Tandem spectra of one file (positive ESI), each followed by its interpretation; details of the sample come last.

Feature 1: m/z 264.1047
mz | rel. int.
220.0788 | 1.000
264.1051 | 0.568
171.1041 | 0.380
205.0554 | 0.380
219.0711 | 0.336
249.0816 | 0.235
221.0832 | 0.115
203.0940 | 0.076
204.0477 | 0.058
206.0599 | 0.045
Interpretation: Ion C14H18NO2S+, likely [M+H]+ of C14H17NO2S; structure open. Likely class: Naphthalenes. (p = 0.96). It comes off at 1060 s.
Peak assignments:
- 264.1051 precursor
- 220.0788 C12H14NOS+ (loss of C2H4O)
- 204.0477 C11H10NOS+ (loss of C3H8O)

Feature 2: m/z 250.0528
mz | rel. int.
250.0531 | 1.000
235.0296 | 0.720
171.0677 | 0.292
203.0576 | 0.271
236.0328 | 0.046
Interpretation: Ion C12H12NO3S+, likely [M+H]+ of C12H11NO3S; structure open. (p = 0.96). It comes off at 1060 s.

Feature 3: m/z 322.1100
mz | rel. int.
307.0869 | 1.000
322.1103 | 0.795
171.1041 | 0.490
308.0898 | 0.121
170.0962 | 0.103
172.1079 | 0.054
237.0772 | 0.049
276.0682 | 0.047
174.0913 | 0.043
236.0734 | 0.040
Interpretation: Ion C16H20NO4S+, likely [M+H]+ of C16H19NO4S; structure open. Likely class: Naphthalenes. (p = 0.99). It comes off at 1060 s.
Peak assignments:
- 322.1103 precursor
- 276.0682 C14H14NO3S+ (loss of C2H6O)
- 170.0962 C12H12N+ (loss of C4H8O4S)
Chance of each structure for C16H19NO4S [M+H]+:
- 0.22 CCOC(=O)CS(=O)(=O)c1cccc2c(N(C)C)cccc12 (in silico)
- 0.78 none of these

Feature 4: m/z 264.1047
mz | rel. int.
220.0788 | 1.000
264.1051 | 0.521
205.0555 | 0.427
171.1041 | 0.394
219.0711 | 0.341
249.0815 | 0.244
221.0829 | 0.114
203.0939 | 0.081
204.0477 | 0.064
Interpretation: Ion C14H18NO2S+, likely [M+H]+ of C14H17NO2S; structure open. Likely class: Naphthalenes. (p = 0.97). It comes off at 1061 s.
Peak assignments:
- 264.1051 precursor
- 220.0788 C12H14NOS+ (loss of C2H4O)
- 204.0477 C11H10NOS+ (loss of C3H8O)

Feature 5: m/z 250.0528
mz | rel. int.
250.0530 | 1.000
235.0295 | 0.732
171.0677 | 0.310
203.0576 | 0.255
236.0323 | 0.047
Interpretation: Ion C12H12NO3S+, likely [M+H]+ of C12H11NO3S; structure open. (p = 0.96). It comes off at 1061 s.

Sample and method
Source given for the study: environmental samples
Method: carbonyl derivatization
Study: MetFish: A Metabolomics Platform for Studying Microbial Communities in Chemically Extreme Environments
